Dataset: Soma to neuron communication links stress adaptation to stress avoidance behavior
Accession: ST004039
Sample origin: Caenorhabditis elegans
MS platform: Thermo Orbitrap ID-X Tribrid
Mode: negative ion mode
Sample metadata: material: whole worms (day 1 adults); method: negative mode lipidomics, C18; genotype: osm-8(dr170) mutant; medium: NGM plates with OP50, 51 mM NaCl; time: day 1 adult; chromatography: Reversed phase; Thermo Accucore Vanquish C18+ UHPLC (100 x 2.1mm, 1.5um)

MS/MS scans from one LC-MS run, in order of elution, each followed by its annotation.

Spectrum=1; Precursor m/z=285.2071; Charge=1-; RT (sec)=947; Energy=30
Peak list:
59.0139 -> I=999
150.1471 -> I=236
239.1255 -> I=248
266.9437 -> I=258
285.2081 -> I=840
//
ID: The ion is C16H29O4-.
Peaks:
  285.2081: C16H29O4- (precursor)
  59.0139: C2H3O2-

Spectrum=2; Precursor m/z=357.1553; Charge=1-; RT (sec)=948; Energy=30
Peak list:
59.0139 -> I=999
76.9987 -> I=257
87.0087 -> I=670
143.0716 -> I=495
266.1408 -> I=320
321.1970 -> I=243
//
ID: The ion is C17H25O8-.
Peaks:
  143.0716: C7H11O3-
  87.0087: C3H3O3-
  59.0139: C2H3O2-

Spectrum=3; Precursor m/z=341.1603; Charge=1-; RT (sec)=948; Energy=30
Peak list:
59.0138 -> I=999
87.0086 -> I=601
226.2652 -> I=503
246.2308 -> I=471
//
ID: The ion is C17H25O7-.
Peaks:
  87.0086: C3H3O3-
  59.0138: C2H3O2-

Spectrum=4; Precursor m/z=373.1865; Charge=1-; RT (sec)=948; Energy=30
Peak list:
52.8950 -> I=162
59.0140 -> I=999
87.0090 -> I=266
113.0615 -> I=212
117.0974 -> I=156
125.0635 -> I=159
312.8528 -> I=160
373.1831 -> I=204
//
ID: The ion is C18H29O8-.
Peaks:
  373.1831: C18H29O8- (precursor)
  113.0615: C6H9O2-
  87.0090: C3H3O3-
  59.0140: C2H3O2-

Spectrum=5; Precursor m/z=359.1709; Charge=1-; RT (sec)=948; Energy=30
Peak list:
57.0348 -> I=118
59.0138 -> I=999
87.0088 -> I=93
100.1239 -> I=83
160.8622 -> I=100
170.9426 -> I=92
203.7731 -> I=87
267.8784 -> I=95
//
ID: The ion is C17H27O8-.
Peaks:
  87.0088: C3H3O3-
  59.0138: C2H3O2-
  57.0348: C3H5O-

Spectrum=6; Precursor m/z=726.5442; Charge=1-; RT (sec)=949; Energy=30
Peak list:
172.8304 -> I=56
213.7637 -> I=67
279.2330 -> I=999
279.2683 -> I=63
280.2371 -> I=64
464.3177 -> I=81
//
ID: C41H77NO7P-; most likely C41H78NO7P as [M-H]-. No structure assigned. Likely class: Glycerophospholipids.
Peaks:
  279.2330: C18H31O2-

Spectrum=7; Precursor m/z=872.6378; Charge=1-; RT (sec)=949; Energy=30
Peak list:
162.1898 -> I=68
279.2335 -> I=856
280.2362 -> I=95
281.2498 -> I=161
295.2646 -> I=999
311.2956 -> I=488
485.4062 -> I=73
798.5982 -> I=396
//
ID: Level 3: PC 38:2 | C46H88NO8P | [M+CH3COO]-.
Peaks:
  311.2956: C20H39O2-
  295.2646: C19H35O2-
  279.2335: C18H31O2-

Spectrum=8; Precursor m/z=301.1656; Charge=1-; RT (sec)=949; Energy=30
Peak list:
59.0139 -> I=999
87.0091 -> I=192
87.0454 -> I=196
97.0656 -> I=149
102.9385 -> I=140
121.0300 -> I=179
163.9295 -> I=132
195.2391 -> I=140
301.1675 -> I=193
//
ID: The ion is C15H25O6-.
Peaks:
  301.1675: C15H25O6- (precursor)
  121.0300: C7H5O2-
  97.0656: C6H9O-
  87.0454: C4H7O2-
  87.0091: C3H3O3-
  59.0139: C2H3O2-

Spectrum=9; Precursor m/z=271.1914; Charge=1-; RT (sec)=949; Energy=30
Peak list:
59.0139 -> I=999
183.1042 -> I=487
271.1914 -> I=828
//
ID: The ion is C15H27O4-.
Peaks:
  271.1914: C15H27O4- (precursor)
  59.0139: C2H3O2-

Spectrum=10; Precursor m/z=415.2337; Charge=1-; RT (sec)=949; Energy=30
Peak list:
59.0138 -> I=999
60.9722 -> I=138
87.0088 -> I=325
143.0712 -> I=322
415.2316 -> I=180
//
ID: The ion is C21H35O8-.
Peaks:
  415.2316: C21H35O8- (precursor)
  143.0712: C7H11O3-
  87.0088: C3H3O3-
  59.0138: C2H3O2-

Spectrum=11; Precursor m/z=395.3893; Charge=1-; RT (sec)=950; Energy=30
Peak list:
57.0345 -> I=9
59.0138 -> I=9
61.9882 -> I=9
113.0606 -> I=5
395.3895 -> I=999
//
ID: The ion is C26H51O2-. Likely class: Fatty Acyls.
Peaks:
  395.3895: C26H51O2- (precursor)
  113.0606: C6H9O2-
  59.0138: C2H3O2-
  57.0345: C3H5O-

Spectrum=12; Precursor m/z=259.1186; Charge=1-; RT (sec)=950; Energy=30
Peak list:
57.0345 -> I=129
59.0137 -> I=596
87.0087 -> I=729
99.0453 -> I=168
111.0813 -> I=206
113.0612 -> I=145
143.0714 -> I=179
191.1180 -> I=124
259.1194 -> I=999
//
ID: The ion is C12H19O6-.
Peaks:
  259.1194: C12H19O6- (precursor)
  143.0714: C7H11O3-
  113.0612: C6H9O2-
  111.0813: C7H11O-
  99.0453: C5H7O2-
  87.0087: C3H3O3-
  59.0137: C2H3O2-
  57.0345: C3H5O-

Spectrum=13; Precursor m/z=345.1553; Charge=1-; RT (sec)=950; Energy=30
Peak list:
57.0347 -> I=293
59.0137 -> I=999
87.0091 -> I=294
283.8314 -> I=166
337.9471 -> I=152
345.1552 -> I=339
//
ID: The ion is C16H25O8-.
Peaks:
  345.1552: C16H25O8- (precursor)
  87.0091: C3H3O3-
  59.0137: C2H3O2-
  57.0347: C3H5O-

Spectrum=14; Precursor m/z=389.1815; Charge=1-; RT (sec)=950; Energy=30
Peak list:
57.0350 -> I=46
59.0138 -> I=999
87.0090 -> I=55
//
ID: The ion is C18H29O9-.
Peaks:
  87.0090: C3H3O3-
  59.0138: C2H3O2-
  57.0350: C3H5O-

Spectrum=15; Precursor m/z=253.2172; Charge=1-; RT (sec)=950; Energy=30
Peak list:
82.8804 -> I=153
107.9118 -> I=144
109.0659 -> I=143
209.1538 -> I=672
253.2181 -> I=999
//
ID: The ion is C16H29O2-. May be an in-source fragment.
Peaks:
  253.2181: C16H29O2- (precursor)
  209.1538: C13H21O2- (loss of C3H8)
  109.0659: C7H9O-

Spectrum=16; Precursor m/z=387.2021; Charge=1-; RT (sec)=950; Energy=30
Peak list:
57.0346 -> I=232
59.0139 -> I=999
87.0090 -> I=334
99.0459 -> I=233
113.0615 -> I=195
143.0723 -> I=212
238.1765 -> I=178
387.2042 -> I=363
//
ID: The ion is C19H31O8-.
Peaks:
  387.2042: C19H31O8- (precursor)
  143.0723: C7H11O3-
  113.0615: C6H9O2-
  99.0459: C5H7O2-
  87.0090: C3H3O3-
  59.0139: C2H3O2-
  57.0346: C3H5O-

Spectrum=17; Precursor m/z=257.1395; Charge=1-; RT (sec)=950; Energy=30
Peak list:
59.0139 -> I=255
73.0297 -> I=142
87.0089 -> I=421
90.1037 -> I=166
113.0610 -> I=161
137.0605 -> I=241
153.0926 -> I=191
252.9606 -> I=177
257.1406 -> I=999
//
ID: The ion is C13H21O5-.
Peaks:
  257.1406: C13H21O5- (precursor)
  153.0926: C9H13O2-
  137.0605: C8H9O2-
  113.0610: C6H9O2-
  87.0089: C3H3O3-
  73.0297: C3H5O2-
  59.0139: C2H3O2-

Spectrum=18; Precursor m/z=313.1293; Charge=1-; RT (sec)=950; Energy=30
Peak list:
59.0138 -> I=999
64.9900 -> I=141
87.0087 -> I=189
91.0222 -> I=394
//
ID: The ion is C15H21O7-. Another ion of the same compound would help confirm this.
Peaks:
  87.0087: C3H3O3-
  59.0138: C2H3O2-

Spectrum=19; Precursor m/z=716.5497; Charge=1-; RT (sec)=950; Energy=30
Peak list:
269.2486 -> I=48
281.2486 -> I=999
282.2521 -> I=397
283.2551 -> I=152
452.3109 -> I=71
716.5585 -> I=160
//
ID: Not annotated.

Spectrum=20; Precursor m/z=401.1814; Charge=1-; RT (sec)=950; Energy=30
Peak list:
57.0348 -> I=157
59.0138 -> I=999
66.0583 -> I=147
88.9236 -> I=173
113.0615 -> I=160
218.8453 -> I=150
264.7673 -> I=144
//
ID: The ion is C19H29O9-.
Peaks:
  113.0615: C6H9O2-
  59.0138: C2H3O2-
  57.0348: C3H5O-

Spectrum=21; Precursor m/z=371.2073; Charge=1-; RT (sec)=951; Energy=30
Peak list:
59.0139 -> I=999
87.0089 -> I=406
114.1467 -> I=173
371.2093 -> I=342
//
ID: The ion is C19H31O7-.
Peaks:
  371.2093: C19H31O7- (precursor)
  87.0089: C3H3O3-
  59.0139: C2H3O2-

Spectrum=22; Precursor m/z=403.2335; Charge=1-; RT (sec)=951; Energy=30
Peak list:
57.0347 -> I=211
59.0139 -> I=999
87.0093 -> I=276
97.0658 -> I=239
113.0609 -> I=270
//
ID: The ion is C20H35O8-.
Peaks:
  113.0609: C6H9O2-
  97.0658: C6H9O-
  87.0093: C3H3O3-
  59.0139: C2H3O2-
  57.0347: C3H5O-
